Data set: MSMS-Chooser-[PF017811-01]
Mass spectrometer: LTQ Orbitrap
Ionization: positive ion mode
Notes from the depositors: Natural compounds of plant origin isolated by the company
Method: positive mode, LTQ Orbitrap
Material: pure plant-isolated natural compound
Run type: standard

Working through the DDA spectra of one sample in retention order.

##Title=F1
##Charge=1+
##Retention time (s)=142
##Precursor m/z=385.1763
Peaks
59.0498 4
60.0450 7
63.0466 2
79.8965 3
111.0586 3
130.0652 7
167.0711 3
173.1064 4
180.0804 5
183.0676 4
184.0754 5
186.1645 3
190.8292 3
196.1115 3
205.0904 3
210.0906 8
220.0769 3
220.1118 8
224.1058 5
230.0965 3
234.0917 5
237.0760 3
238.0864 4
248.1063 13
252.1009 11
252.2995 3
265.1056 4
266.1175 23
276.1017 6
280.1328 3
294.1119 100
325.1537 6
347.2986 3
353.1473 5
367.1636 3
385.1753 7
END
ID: Likely formula C21H24N2O5 ([M+H]+, ion C21H25N2O5+). (p = 0.95).
Annotated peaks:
  60.0450 C2H6NO+
  130.0652 C9H8N+
  180.0804 C13H10N+
  184.0754 C12H10NO+
  210.0906 C14H12NO+ (loss of C7H13NO4)
  220.1118 C16H14N+ (loss of C5H11NO5)
  224.1058 C15H14NO+ (loss of C6H11NO4)
  234.0917 C16H12NO+ (loss of C5H13NO4)
  248.1063 C17H14NO+ (loss of C4H11NO4)
  252.1009 C16H14NO2+ (loss of C5H11NO3)
  265.1056 C14H17O5+ (loss of C7H8N2)
  266.1175 C17H16NO2+ (loss of C4H9NO3)
  276.1017 C18H14NO2+ (loss of C3H11NO3)
  294.1119 C18H16NO3+ (loss of C3H9NO2)
  325.1537 C19H21N2O3+ (loss of C2H4O2)
  385.1753 C21H25N2O5+ (precursor)

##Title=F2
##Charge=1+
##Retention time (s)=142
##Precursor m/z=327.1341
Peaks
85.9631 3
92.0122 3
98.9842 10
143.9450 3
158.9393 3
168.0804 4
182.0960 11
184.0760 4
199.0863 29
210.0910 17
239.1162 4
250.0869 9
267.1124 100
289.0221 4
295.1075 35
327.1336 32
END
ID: Likely formula C18H18N2O4 ([M+H]+, ion C18H19N2O4+). (p = 0.89).
Annotated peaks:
  182.0960 C13H12N+ (loss of C5H7NO4)
  184.0760 C12H10NO+ (loss of C6H9NO3)
  199.0863 C12H11N2O+ (loss of C6H8O3)
  210.0910 C14H12NO+ (loss of C4H7NO3)
  250.0869 C16H12NO2+ (loss of C2H7NO2)
  267.1124 C16H15N2O2+ (loss of C2H4O2)
  295.1075 C17H15N2O3+ (loss of CH4O)
  327.1336 C18H19N2O4+ (precursor)

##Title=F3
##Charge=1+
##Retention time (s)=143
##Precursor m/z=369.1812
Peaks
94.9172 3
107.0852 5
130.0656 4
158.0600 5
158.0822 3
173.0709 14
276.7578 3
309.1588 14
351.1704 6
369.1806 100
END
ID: Likely formula C21H24N2O4 ([M+H]+, ion C21H25N2O4+). (p = 0.92).
Annotated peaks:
  107.0852 C8H11+
  130.0656 C9H8N+
  158.0600 C10H8NO+
  173.0709 C10H9N2O+ (loss of C11H16O3)
  309.1588 C19H21N2O2+ (loss of C2H4O2)
  351.1704 C21H23N2O3+ (loss of H2O)
  369.1806 C21H25N2O4+ (precursor)
Possible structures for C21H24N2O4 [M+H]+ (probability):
  CCC1CC2CC3(C(=O)OC)C4=Nc5ccccc5C4(O)CCN(C2=O)C13 0.29
  CCC12CCCN3CC(=O)c4c(n(c5ccccc45)C(O)(C(=O)OC)C1)C32 0.06
  COC(=O)C12CC3CC(CCO)C1N(CC=C1C2=Nc2ccc(O)cc21)C3 0.03
  CCC1CC2CN3C(O)C(=O)c4c([nH]c5ccccc45)C(C(=O)OC)(C2)C13 0.03
  other 0.59

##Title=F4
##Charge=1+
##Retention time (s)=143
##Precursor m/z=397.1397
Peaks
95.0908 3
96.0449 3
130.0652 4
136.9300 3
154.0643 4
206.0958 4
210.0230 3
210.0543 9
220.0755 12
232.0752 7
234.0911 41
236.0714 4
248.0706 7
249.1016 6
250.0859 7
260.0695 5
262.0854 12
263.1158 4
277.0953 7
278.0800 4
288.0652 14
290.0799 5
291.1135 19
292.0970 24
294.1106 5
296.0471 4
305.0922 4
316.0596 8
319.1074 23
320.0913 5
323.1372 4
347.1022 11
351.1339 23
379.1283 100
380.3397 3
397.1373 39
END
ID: Likely formula C21H20N2O6 ([M+H]+, ion C21H21N2O6+). (p = 0.98).
Annotated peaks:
  130.0652 C9H8N+
  206.0958 C15H12N+ (loss of C6H9NO6)
  210.0543 C13H8NO2+ (loss of C8H13NO4)
  220.0755 C15H10NO+ (loss of C6H11NO5)
  232.0752 C16H10NO+ (loss of C5H11NO5)
  234.0911 C16H12NO+ (loss of C5H9NO5)
  248.0706 C16H10NO2+ (loss of C5H11NO4)
  249.1016 C16H13N2O+ (loss of C5H8O5)
  250.0859 C16H12NO2+ (loss of C5H9NO4)
  260.0695 C17H10NO2+ (loss of C4H11NO4)
  262.0854 C17H12NO2+ (loss of C4H9NO4)
  278.0800 C17H12NO3+ (loss of C4H9NO3)
  288.0652 C18H10NO3+ (loss of C3H11NO3)
  290.0799 C18H12NO3+ (loss of C3H9NO3)
  291.1135 C18H15N2O2+ (loss of C3H6O4)
  292.0970 C18H14NO3+ (loss of C3H7NO3)
  316.0596 C19H10NO4+ (loss of C2H11NO2)
  319.1074 C19H15N2O3+ (loss of C2H6O3)
  320.0913 C19H14NO4+ (loss of C2H7NO2)
  323.1372 C19H19N2O3+ (loss of C2H2O3)
  347.1022 C20H15N2O4+ (loss of CH6O2)
  351.1339 C20H19N2O4+ (loss of CH2O2)
  379.1283 C21H19N2O5+ (loss of H2O)
  397.1373 C21H21N2O6+ (precursor)

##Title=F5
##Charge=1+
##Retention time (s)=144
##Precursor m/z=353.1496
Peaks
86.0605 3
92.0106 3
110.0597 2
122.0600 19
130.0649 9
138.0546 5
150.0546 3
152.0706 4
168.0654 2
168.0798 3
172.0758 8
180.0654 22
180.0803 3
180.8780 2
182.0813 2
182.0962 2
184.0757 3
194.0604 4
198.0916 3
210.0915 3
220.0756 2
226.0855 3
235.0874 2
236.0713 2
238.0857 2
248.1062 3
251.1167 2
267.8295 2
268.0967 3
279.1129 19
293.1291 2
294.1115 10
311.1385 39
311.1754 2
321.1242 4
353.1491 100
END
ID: Likely formula C20H20N2O4 ([M+H]+, ion C20H21N2O4+). (p = 0.94).
Annotated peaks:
  86.0605 C4H8NO+
  110.0597 C6H8NO+
  122.0600 C7H8NO+
  130.0649 C9H8N+
  138.0546 C7H8NO2+
  150.0546 C8H8NO2+
  152.0706 C8H10NO2+
  168.0654 C8H10NO3+ (loss of C12H11NO)
  168.0798 C12H10N+ (loss of C8H11NO4)
  172.0758 C11H10NO+ (loss of C9H11NO3)
  180.0654 C9H10NO3+ (loss of C11H11NO)
  180.0803 C13H10N+ (loss of C7H11NO4)
  182.0813 C9H12NO3+ (loss of C11H9NO)
  182.0962 C13H12N+ (loss of C7H9NO4)
  184.0757 C12H10NO+ (loss of C8H11NO3)
  194.0604 C13H8NO+ (loss of C7H13NO3)
  198.0916 C13H12NO+ (loss of C7H9NO3)
  210.0915 C14H12NO+ (loss of C6H9NO3)
  220.0756 C15H10NO+ (loss of C5H11NO3)
  226.0855 C14H12NO2+ (loss of C6H9NO2)
  235.0874 C15H11N2O+ (loss of C5H10O3)
  236.0713 C15H10NO2+ (loss of C5H11NO2)
  238.0857 C15H12NO2+ (loss of C5H9NO2)
  248.1062 C17H14NO+ (loss of C3H7NO3)
  251.1167 C16H15N2O+ (loss of C4H6O3)
  268.0967 C16H14NO3+ (loss of C4H7NO)
  279.1129 C17H15N2O2+ (loss of C3H6O2)
  293.1291 C18H17N2O2+ (loss of C2H4O2)
  294.1115 C18H16NO3+ (loss of C2H5NO)
  311.1385 C18H19N2O3+ (loss of C2H2O)
  321.1242 C19H17N2O3+ (loss of CH4O)
  353.1491 C20H21N2O4+ (precursor)

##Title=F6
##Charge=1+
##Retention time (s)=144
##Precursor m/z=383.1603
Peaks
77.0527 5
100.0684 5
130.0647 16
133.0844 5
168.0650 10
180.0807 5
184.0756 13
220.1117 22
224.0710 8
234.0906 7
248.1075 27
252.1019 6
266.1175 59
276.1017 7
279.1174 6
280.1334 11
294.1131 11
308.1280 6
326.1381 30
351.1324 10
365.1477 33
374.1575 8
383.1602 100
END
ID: Likely formula C21H22N2O5 ([M+H]+, ion C21H23N2O5+). (p = 0.74).
Annotated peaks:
  130.0647 C9H8N+
  168.0650 C8H10NO3+
  180.0807 C13H10N+
  184.0756 C12H10NO+ (loss of C9H13NO4)
  220.1117 C16H14N+ (loss of C5H9NO5)
  224.0710 C14H10NO2+ (loss of C7H13NO3)
  234.0906 C16H12NO+ (loss of C5H11NO4)
  248.1075 C17H14NO+ (loss of C4H9NO4)
  252.1019 C16H14NO2+ (loss of C5H9NO3)
  266.1175 C17H16NO2+ (loss of C4H7NO3)
  276.1017 C18H14NO2+ (loss of C3H9NO3)
  280.1334 C18H18NO2+ (loss of C3H5NO3)
  294.1131 C18H16NO3+ (loss of C3H7NO2)
  308.1280 C19H18NO3+ (loss of C2H5NO2)
  326.1381 C19H20NO4+ (loss of C2H3NO)
  351.1324 C20H19N2O4+ (loss of CH4O)
  365.1477 C21H21N2O4+ (loss of H2O)
  383.1602 C21H23N2O5+ (precursor)
Possible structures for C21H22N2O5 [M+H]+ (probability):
  COC(=O)C1C2CC(=O)c3[nH]c4ccccc4c3CC1N(C)CC2=CC(=O)O (in silico) 0.13
  CCC12CC3(C(=O)OC)OC1C(O)C(=O)N1CCc4c(n3c3ccccc43)C12 0.10
  other 0.77

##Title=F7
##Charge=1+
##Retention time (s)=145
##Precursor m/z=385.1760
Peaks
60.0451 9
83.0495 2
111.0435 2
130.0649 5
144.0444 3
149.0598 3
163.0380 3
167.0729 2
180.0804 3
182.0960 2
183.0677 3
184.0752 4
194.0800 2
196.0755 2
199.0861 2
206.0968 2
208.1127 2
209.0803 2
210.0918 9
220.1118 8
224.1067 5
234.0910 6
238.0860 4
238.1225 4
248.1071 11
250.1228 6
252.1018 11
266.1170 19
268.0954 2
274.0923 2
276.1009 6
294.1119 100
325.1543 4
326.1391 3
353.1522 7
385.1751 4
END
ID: Likely formula C21H24N2O5 ([M+H]+, ion C21H25N2O5+). (p = 0.97).
Annotated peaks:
  60.0451 C2H6NO+
  130.0649 C9H8N+
  210.0918 C14H12NO+ (loss of C7H13NO4)
  220.1118 C16H14N+ (loss of C5H11NO5)
  224.1067 C15H14NO+ (loss of C6H11NO4)
  234.0910 C16H12NO+ (loss of C5H13NO4)
  238.0860 C15H12NO2+ (loss of C6H13NO3)
  238.1225 C16H16NO+ (loss of C5H9NO4)
  248.1071 C17H14NO+ (loss of C4H11NO4)
  250.1228 C17H16NO+ (loss of C4H9NO4)
  252.1018 C16H14NO2+ (loss of C5H11NO3)
  266.1170 C17H16NO2+ (loss of C4H9NO3)
  276.1009 C18H14NO2+ (loss of C3H11NO3)
  294.1119 C18H16NO3+ (loss of C3H9NO2)
  385.1751 C21H25N2O5+ (precursor)

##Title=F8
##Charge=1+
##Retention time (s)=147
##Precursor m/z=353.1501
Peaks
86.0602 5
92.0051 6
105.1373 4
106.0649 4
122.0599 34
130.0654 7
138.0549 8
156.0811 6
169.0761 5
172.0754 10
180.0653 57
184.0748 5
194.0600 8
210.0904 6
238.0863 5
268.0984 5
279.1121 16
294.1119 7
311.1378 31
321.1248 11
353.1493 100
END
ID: Likely formula C20H20N2O4 ([M+H]+, ion C20H21N2O4+). (p = 0.93).
Annotated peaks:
  86.0602 C4H8NO+
  106.0649 C7H8N+
  122.0599 C7H8NO+
  130.0654 C9H8N+
  138.0549 C7H8NO2+
  156.0811 C11H10N+ (loss of C9H11NO4)
  169.0761 C11H9N2+ (loss of C9H12O4)
  172.0754 C11H10NO+ (loss of C9H11NO3)
  180.0653 C9H10NO3+ (loss of C11H11NO)
  184.0748 C12H10NO+ (loss of C8H11NO3)
  194.0600 C13H8NO+ (loss of C7H13NO3)
  210.0904 C14H12NO+ (loss of C6H9NO3)
  238.0863 C15H12NO2+ (loss of C5H9NO2)
  279.1121 C17H15N2O2+ (loss of C3H6O2)
  294.1119 C18H16NO3+ (loss of C2H5NO)
  311.1378 C18H19N2O3+ (loss of C2H2O)
  321.1248 C19H17N2O3+ (loss of CH4O)
  353.1493 C20H21N2O4+ (precursor)

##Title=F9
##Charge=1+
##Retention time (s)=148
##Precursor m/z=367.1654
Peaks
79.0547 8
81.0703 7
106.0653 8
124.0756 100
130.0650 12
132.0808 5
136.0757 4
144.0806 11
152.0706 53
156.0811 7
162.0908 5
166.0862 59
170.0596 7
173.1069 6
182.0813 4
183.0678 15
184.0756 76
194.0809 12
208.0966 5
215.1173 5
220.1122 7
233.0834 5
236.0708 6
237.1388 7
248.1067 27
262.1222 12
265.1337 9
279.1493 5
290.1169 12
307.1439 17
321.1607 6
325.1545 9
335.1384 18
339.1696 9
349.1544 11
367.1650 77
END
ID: Precursor ion composition C21H23N2O4+; no structure assigned.
Annotated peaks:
  79.0547 C6H7+
  81.0703 C6H9+
  106.0653 C7H8N+
  124.0756 C7H10NO+
  130.0650 C9H8N+
  132.0808 C9H10N+
  136.0757 C8H10NO+
  144.0806 C10H10N+
  152.0706 C8H10NO2+
  156.0811 C11H10N+
  162.0908 C10H12NO+
  166.0862 C9H12NO2+
  170.0596 C11H8NO+ (loss of C10H15NO3)
  173.1069 C11H13N2+ (loss of C10H10O4)
  182.0813 C9H12NO3+ (loss of C12H11NO)
  183.0678 C12H9NO+•
  184.0756 C12H10NO+ (loss of C9H13NO3)
  194.0809 C10H12NO3+ (loss of C11H11NO)
  208.0966 C11H14NO3+ (loss of C10H9NO)
  215.1173 C13H15N2O+ (loss of C8H8O3)
  220.1122 C16H14N+ (loss of C5H9NO4)
  236.0708 C15H10NO2+ (loss of C6H13NO2)
  237.1388 C16H17N2+ (loss of C5H6O4)
  248.1067 C17H14NO+ (loss of C4H9NO3)
  262.1222 C18H16NO+ (loss of C3H7NO3)
  265.1337 C17H17N2O+ (loss of C4H6O3)
  279.1493 C18H19N2O+ (loss of C3H4O3)
  290.1169 C19H16NO2+ (loss of C2H7NO2)
  307.1439 C19H19N2O2+ (loss of C2H4O2)
  321.1607 C20H21N2O2+ (loss of CH2O2)
  325.1545 C19H21N2O3+ (loss of C2H2O)
  335.1384 C20H19N2O3+ (loss of CH4O)
  339.1696 C20H23N2O3+ (loss of CO)
  349.1544 C21H21N2O3+ (loss of H2O)
  367.1650 C21H23N2O4+ (precursor)

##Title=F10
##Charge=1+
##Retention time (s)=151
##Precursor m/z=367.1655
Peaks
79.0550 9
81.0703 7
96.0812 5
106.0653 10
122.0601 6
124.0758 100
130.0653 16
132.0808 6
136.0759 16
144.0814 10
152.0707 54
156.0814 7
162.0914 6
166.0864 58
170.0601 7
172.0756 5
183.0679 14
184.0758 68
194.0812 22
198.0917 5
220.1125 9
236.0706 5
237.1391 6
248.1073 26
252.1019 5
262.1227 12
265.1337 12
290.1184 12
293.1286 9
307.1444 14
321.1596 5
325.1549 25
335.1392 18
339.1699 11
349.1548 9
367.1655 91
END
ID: The ion is best explained as C21H23N2O4+.
Annotated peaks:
  79.0550 C6H7+
  81.0703 C6H9+
  96.0812 C6H10N+
  106.0653 C7H8N+
  122.0601 C7H8NO+
  124.0758 C7H10NO+
  130.0653 C9H8N+
  132.0808 C9H10N+
  136.0759 C8H10NO+
  144.0814 C10H10N+
  152.0707 C8H10NO2+
  156.0814 C11H10N+
  162.0914 C10H12NO+
  166.0864 C9H12NO2+
  170.0601 C11H8NO+ (loss of C10H15NO3)
  172.0756 C11H10NO+ (loss of C10H13NO3)
  183.0679 C12H9NO+•
  184.0758 C12H10NO+ (loss of C9H13NO3)
  194.0812 C10H12NO3+ (loss of C11H11NO)
  198.0917 C13H12NO+ (loss of C8H11NO3)
  220.1125 C16H14N+ (loss of C5H9NO4)
  236.0706 C15H10NO2+ (loss of C6H13NO2)
  237.1391 C16H17N2+ (loss of C5H6O4)
  248.1073 C17H14NO+ (loss of C4H9NO3)
  252.1019 C16H14NO2+ (loss of C5H9NO2)
  262.1227 C18H16NO+ (loss of C3H7NO3)
  265.1337 C17H17N2O+ (loss of C4H6O3)
  290.1184 C19H16NO2+ (loss of C2H7NO2)
  293.1286 C18H17N2O2+ (loss of C3H6O2)
  307.1444 C19H19N2O2+ (loss of C2H4O2)
  321.1596 C20H21N2O2+ (loss of CH2O2)
  325.1549 C19H21N2O3+ (loss of C2H2O)
  335.1392 C20H19N2O3+ (loss of CH4O)
  339.1699 C20H23N2O3+ (loss of CO)
  349.1548 C21H21N2O3+ (loss of H2O)
  367.1655 C21H23N2O4+ (precursor)

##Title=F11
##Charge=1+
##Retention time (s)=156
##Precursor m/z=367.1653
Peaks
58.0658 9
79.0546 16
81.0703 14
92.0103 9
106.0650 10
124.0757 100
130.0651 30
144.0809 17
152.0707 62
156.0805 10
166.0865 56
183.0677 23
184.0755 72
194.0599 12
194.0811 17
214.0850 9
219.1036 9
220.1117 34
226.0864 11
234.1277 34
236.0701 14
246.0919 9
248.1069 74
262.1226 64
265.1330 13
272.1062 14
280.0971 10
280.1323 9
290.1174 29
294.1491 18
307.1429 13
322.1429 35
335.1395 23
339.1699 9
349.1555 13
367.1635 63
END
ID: The ion is best explained as C21H23N2O4+.
Annotated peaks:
  58.0658 C3H8N+
  79.0546 C6H7+
  81.0703 C6H9+
  106.0650 C7H8N+
  124.0757 C7H10NO+
  130.0651 C9H8N+
  144.0809 C10H10N+
  152.0707 C8H10NO2+
  156.0805 C11H10N+
  166.0865 C9H12NO2+
  183.0677 C12H9NO+•
  184.0755 C12H10NO+ (loss of C9H13NO3)
  194.0599 C13H8NO+ (loss of C8H15NO3)
  194.0811 C10H12NO3+ (loss of C11H11NO)
  214.0850 C13H12NO2+ (loss of C8H11NO2)
  220.1117 C16H14N+ (loss of C5H9NO4)
  226.0864 C14H12NO2+ (loss of C7H11NO2)
  234.1277 C17H16N+ (loss of C4H7NO4)
  236.0701 C15H10NO2+ (loss of C6H13NO2)
  246.0919 C17H12NO+ (loss of C4H11NO3)
  248.1069 C17H14NO+ (loss of C4H9NO3)
  262.1226 C18H16NO+ (loss of C3H7NO3)
  265.1330 C17H17N2O+ (loss of C4H6O3)
  272.1062 C19H14NO+ (loss of C2H9NO3)
  280.0971 C17H14NO3+ (loss of C4H9NO)
  280.1323 C18H18NO2+ (loss of C3H5NO2)
  290.1174 C19H16NO2+ (loss of C2H7NO2)
  294.1491 C19H20NO2+ (loss of C2H3NO2)
  307.1429 C19H19N2O2+ (loss of C2H4O2)
  322.1429 C20H20NO3+ (loss of CH3NO)
  335.1395 C20H19N2O3+ (loss of CH4O)
  339.1699 C20H23N2O3+ (loss of CO)
  349.1555 C21H21N2O3+ (loss of H2O)
  367.1635 C21H23N2O4+ (precursor)

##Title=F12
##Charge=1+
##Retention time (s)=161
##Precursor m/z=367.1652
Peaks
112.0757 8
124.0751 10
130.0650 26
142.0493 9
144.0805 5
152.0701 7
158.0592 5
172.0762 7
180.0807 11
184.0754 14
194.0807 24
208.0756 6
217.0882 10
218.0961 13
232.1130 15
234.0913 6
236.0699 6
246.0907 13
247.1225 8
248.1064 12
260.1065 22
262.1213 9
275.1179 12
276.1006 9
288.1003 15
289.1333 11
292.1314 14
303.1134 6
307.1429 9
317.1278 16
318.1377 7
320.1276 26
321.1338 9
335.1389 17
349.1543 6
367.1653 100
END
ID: Ion C21H23N2O4+; neutral C21H22N2O4, RDBE 12; structure open.
Annotated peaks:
  112.0757 C6H10NO+
  124.0751 C7H10NO+
  130.0650 C9H8N+
  142.0493 C6H8NO3+
  144.0805 C10H10N+
  152.0701 C8H10NO2+
  158.0592 C10H8NO+
  172.0762 C11H10NO+ (loss of C10H13NO3)
  180.0807 C13H10N+ (loss of C8H13NO4)
  184.0754 C12H10NO+ (loss of C9H13NO3)
  194.0807 C10H12NO3+ (loss of C11H11NO)
  208.0756 C14H10NO+ (loss of C7H13NO3)
  217.0882 C16H11N+•
  218.0961 C16H12N+ (loss of C5H11NO4)
  232.1130 C17H14N+ (loss of C4H9NO4)
  234.0913 C16H12NO+ (loss of C5H11NO3)
  236.0699 C15H10NO2+ (loss of C6H13NO2)
  246.0907 C17H12NO+ (loss of C4H11NO3)
  247.1225 C17H15N2+ (loss of C4H8O4)
  248.1064 C17H14NO+ (loss of C4H9NO3)
  260.1065 C18H14NO+ (loss of C3H9NO3)
  262.1213 C18H16NO+ (loss of C3H7NO3)
  275.1179 C18H15N2O+ (loss of C3H8O3)
  276.1006 C18H14NO2+ (loss of C3H9NO2)
  288.1003 C19H14NO2+ (loss of C2H9NO2)
  289.1333 C19H17N2O+ (loss of C2H6O3)
  303.1134 C19H15N2O2+ (loss of C2H8O2)
  307.1429 C19H19N2O2+ (loss of C2H4O2)
  317.1278 C20H17N2O2+ (loss of CH6O2)
  318.1377 C20H18N2O2+•
  320.1276 C20H18NO3+ (loss of CH5NO)
  335.1389 C20H19N2O3+ (loss of CH4O)
  349.1543 C21H21N2O3+ (loss of H2O)
  367.1653 C21H23N2O4+ (precursor)

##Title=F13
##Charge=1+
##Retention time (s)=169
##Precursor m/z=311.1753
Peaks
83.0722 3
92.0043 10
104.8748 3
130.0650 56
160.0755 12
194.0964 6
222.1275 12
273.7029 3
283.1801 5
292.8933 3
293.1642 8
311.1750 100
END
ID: Composition C19H23N2O2+; not identified further. (p = 1.00).
Annotated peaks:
  130.0650 C9H8N+ (loss of C10H15NO2)
  160.0755 C10H10NO+ (loss of C9H13NO)
  194.0964 C14H12N+ (loss of C5H11NO2)
  222.1275 C16H16N+ (loss of C3H7NO2)
  283.1801 C18H23N2O+ (loss of CO)
  293.1642 C19H21N2O+ (loss of H2O)
  311.1750 C19H23N2O2+ (precursor)

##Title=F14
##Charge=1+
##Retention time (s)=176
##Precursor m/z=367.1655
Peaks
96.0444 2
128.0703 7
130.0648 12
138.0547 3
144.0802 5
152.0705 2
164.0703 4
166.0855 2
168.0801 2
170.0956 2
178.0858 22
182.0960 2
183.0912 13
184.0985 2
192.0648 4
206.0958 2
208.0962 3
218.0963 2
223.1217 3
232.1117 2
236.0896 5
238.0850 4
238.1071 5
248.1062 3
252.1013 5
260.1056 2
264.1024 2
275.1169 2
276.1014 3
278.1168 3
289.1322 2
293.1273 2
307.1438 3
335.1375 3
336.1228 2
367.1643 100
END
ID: Likely formula C21H22N2O4 ([M+H]+, ion C21H23N2O4+). (p = 0.96).
Annotated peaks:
  96.0444 C5H6NO+
  128.0703 C6H10NO2+
  130.0648 C9H8N+
  138.0547 C7H8NO2+
  144.0802 C10H10N+
  152.0705 C8H10NO2+
  164.0703 C9H10NO2+
  166.0855 C9H12NO2+
  168.0801 C12H10N+ (loss of C9H13NO4)
  170.0956 C12H12N+ (loss of C9H11NO4)
  178.0858 C10H12NO2+ (loss of C11H11NO2)
  182.0960 C13H12N+ (loss of C8H11NO4)
  183.0912 C12H11N2+ (loss of C9H12O4)
  192.0648 C10H10NO3+ (loss of C11H13NO)
  206.0958 C15H12N+ (loss of C6H11NO4)
  208.0962 C11H14NO3+ (loss of C10H9NO)
  218.0963 C16H12N+ (loss of C5H11NO4)
  223.1217 C15H15N2+ (loss of C6H8O4)
  232.1117 C17H14N+ (loss of C4H9NO4)
  238.0850 C15H12NO2+ (loss of C6H11NO2)
  238.1071 C12H16NO4+ (loss of C9H7N)
  248.1062 C17H14NO+ (loss of C4H9NO3)
  252.1013 C16H14NO2+ (loss of C5H9NO2)
  260.1056 C18H14NO+ (loss of C3H9NO3)
  264.1024 C17H14NO2+ (loss of C4H9NO2)
  275.1169 C18H15N2O+ (loss of C3H8O3)
  276.1014 C18H14NO2+ (loss of C3H9NO2)
  278.1168 C18H16NO2+ (loss of C3H7NO2)
  289.1322 C19H17N2O+ (loss of C2H6O3)
  293.1273 C18H17N2O2+ (loss of C3H6O2)
  307.1438 C19H19N2O2+ (loss of C2H4O2)
  335.1375 C20H19N2O3+ (loss of CH4O)
  336.1228 C20H18NO4+ (loss of CH5N)
  367.1643 C21H23N2O4+ (precursor)

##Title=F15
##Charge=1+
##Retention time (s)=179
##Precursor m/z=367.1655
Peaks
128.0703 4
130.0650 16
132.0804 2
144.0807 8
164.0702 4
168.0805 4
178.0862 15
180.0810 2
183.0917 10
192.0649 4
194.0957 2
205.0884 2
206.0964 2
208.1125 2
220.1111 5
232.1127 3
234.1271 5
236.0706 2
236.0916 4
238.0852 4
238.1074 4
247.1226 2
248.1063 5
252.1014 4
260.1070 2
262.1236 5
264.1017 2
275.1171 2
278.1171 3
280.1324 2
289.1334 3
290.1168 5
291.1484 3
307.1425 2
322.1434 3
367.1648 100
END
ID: Likely formula C21H22N2O4 ([M+H]+, ion C21H23N2O4+). (p = 0.94).
Annotated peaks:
  128.0703 C6H10NO2+
  130.0650 C9H8N+
  132.0804 C9H10N+
  144.0807 C10H10N+
  164.0702 C9H10NO2+
  168.0805 C12H10N+ (loss of C9H13NO4)
  178.0862 C10H12NO2+ (loss of C11H11NO2)
  180.0810 C13H10N+ (loss of C8H13NO4)
  183.0917 C12H11N2+ (loss of C9H12O4)
  192.0649 C10H10NO3+ (loss of C11H13NO)
  194.0957 C14H12N+ (loss of C7H11NO4)
  205.0884 C15H11N+•
  206.0964 C15H12N+ (loss of C6H11NO4)
  208.1125 C15H14N+ (loss of C6H9NO4)
  220.1111 C16H14N+ (loss of C5H9NO4)
  232.1127 C17H14N+ (loss of C4H9NO4)
  234.1271 C17H16N+ (loss of C4H7NO4)
  236.0706 C15H10NO2+ (loss of C6H13NO2)
  236.0916 C12H14NO4+ (loss of C9H9N)
  238.0852 C15H12NO2+ (loss of C6H11NO2)
  238.1074 C12H16NO4+ (loss of C9H7N)
  247.1226 C17H15N2+ (loss of C4H8O4)
  248.1063 C17H14NO+ (loss of C4H9NO3)
  252.1014 C16H14NO2+ (loss of C5H9NO2)
  260.1070 C18H14NO+ (loss of C3H9NO3)
  262.1236 C18H16NO+ (loss of C3H7NO3)
  264.1017 C17H14NO2+ (loss of C4H9NO2)
  275.1171 C18H15N2O+ (loss of C3H8O3)
  278.1171 C18H16NO2+ (loss of C3H7NO2)
  280.1324 C18H18NO2+ (loss of C3H5NO2)
  289.1334 C19H17N2O+ (loss of C2H6O3)
  290.1168 C19H16NO2+ (loss of C2H7NO2)
  291.1484 C19H19N2O+ (loss of C2H4O3)
  307.1425 C19H19N2O2+ (loss of C2H4O2)
  322.1434 C20H20NO3+ (loss of CH3NO)
  367.1648 C21H23N2O4+ (precursor)

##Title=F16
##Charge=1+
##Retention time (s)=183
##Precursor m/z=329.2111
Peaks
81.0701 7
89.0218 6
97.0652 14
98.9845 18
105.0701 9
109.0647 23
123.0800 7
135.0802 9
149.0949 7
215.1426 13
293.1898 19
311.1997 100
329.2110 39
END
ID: Composition C21H29O3+; not identified further. (p = 0.99).
Annotated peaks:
  81.0701 C6H9+
  97.0652 C6H9O+
  105.0701 C8H9+
  109.0647 C7H9O+
  123.0800 C8H11O+
  135.0802 C9H11O+ (loss of C12H18O2)
  215.1426 C15H19O+ (loss of C6H10O2)
  293.1898 C21H25O+ (loss of 2 H2O)
  311.1997 C21H27O2+ (loss of H2O)
  329.2110 C21H29O3+ (precursor)

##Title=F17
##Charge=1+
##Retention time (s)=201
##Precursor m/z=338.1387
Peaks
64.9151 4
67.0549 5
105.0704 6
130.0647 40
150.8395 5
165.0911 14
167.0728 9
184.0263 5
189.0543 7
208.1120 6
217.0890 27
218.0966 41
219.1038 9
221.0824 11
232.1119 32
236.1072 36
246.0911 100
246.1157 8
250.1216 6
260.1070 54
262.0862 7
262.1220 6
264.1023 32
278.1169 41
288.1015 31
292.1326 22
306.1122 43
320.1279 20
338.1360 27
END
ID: Composition C20H20NO4+; not identified further. (p = 1.00).
Annotated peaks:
  67.0549 C5H7+
  105.0704 C8H9+
  130.0647 C9H8N+
  165.0911 C10H13O2+ (loss of C10H7NO2)
  189.0543 C11H9O3+ (loss of C9H11NO)
  208.1120 C15H14N+ (loss of C5H6O4)
  217.0890 C16H11N+•
  218.0966 C16H12N+ (loss of C4H8O4)
  221.0824 C15H11NO+•
  232.1119 C17H14N+ (loss of C3H6O4)
  236.1072 C16H14NO+ (loss of C4H6O3)
  246.0911 C17H12NO+ (loss of C3H8O3)
  250.1216 C17H16NO+ (loss of C3H4O3)
  260.1070 C18H14NO+ (loss of C2H6O3)
  262.0862 C17H12NO2+ (loss of C3H8O2)
  262.1220 C18H16NO+ (loss of C2H4O3)
  264.1023 C17H14NO2+ (loss of C3H6O2)
  278.1169 C18H16NO2+ (loss of C2H4O2)
  288.1015 C19H14NO2+ (loss of CH6O2)
  292.1326 C19H18NO2+ (loss of CH2O2)
  306.1122 C19H16NO3+ (loss of CH4O)
  320.1279 C20H18NO3+ (loss of H2O)
  338.1360 C20H20NO4+ (precursor)

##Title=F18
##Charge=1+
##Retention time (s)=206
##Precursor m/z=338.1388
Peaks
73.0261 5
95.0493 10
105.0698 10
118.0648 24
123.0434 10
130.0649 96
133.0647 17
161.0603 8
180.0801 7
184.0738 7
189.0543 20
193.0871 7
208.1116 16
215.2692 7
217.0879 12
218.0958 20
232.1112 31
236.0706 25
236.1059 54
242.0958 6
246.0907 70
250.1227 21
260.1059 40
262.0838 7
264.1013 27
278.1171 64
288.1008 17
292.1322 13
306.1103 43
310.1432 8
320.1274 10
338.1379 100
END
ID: Composition C20H20NO4+; not identified further. (p = 1.00).
Annotated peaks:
  95.0493 C6H7O+
  105.0698 C8H9+
  118.0648 C8H8N+
  123.0434 C7H7O2+
  130.0649 C9H8N+
  133.0647 C9H9O+
  161.0603 C10H9O2+ (loss of C10H11NO2)
  180.0801 C13H10N+ (loss of C7H10O4)
  189.0543 C11H9O3+ (loss of C9H11NO)
  208.1116 C15H14N+ (loss of C5H6O4)
  217.0879 C16H11N+•
  218.0958 C16H12N+ (loss of C4H8O4)
  232.1112 C17H14N+ (loss of C3H6O4)
  236.0706 C15H10NO2+ (loss of C5H10O2)
  236.1059 C16H14NO+ (loss of C4H6O3)
  242.0958 C18H12N+ (loss of C2H8O4)
  246.0907 C17H12NO+ (loss of C3H8O3)
  250.1227 C17H16NO+ (loss of C3H4O3)
  260.1059 C18H14NO+ (loss of C2H6O3)
  264.1013 C17H14NO2+ (loss of C3H6O2)
  278.1171 C18H16NO2+ (loss of C2H4O2)
  288.1008 C19H14NO2+ (loss of CH6O2)
  292.1322 C19H18NO2+ (loss of CH2O2)
  310.1432 C19H20NO3+ (loss of CO)
  320.1274 C20H18NO3+ (loss of H2O)
  338.1379 C20H20NO4+ (precursor)
